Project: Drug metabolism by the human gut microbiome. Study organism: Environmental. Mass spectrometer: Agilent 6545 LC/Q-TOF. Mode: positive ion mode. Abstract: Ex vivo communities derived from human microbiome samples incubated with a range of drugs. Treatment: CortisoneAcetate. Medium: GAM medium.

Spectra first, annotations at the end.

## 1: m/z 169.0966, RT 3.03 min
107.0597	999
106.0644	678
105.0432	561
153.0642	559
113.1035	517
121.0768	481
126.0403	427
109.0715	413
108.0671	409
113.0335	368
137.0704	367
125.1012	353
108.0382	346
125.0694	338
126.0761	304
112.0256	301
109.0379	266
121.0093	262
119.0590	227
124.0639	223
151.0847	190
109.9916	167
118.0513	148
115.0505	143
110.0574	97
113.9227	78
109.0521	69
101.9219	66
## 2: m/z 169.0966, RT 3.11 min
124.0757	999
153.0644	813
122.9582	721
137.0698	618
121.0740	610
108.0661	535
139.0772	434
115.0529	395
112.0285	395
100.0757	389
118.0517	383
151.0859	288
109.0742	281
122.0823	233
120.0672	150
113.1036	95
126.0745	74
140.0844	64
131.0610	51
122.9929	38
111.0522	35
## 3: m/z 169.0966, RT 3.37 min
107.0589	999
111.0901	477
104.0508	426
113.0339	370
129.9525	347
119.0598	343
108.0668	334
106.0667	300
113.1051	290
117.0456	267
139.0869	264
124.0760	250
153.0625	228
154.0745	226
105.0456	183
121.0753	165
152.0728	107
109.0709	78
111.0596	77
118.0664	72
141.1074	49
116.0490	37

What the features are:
1 (169.0966): Ion C8H13N2O2+, likely [M+H]+ of C8H12N2O2; structure open.
Chance of each structure for C8H12N2O2 [M+H]+: 5-tert-butyl-1,4-dihydropyrazine-2,3-dione, CC(C)(C)c1c[nH]c(=O)c(=O)[nH]1, p=18%; not listed, p=82%
Peak assignments: 153.0642 C7H9N2O2+ (CH4 lost); 151.0847 C8H11N2O+ (H2O lost); 137.0704 C7H9N2O+ (CH4O lost); 125.0694 C6H9N2O+ (C2H4O lost); 119.0590 C7H7N2+ (CH6O2 lost); 118.0513 C7H6N2+•; 115.0505 C4H7N2O2+ (C4H6 lost); 113.0335 C4H5N2O2+ (C4H8 lost); 112.0256 C4H4N2O2+•; 109.0379 C5H5N2O+ (C3H8O lost); 108.0671 C6H8N2+•; 107.0597 C6H7N2+ (C2H6O2 lost); 106.0644 C7H8N+ (CH5NO2 lost); 105.0432 C6H5N2+ (C2H8O2 lost)
2 (169.0966): Ion C8H13N2O2+, likely [M+H]+ of C8H12N2O2; structure open.
Peak assignments: 153.0644 C7H9N2O2+ (CH4 lost); 151.0859 C8H11N2O+ (H2O lost); 137.0698 C7H9N2O+ (CH4O lost); 124.0757 C7H10NO+ (CH3NO lost); 122.0823 C7H10N2+•; 120.0672 C7H8N2+•; 118.0517 C7H6N2+•; 100.0757 C5H10NO+ (C3H3NO lost)
3 (169.0966): Ion C8H13N2O2+, likely [M+H]+ of C8H12N2O2; structure open.
Peak assignments: 139.0869 C7H11N2O+ (CH2O lost); 124.0760 C7H10NO+ (CH3NO lost); 121.0753 C7H9N2+ (CH4O2 lost); 119.0598 C7H7N2+ (CH6O2 lost); 113.0339 C4H5N2O2+ (C4H8 lost); 111.0901 C6H11N2+ (C2H2O2 lost); 108.0668 C6H8N2+•; 107.0589 C6H7N2+ (C2H6O2 lost)
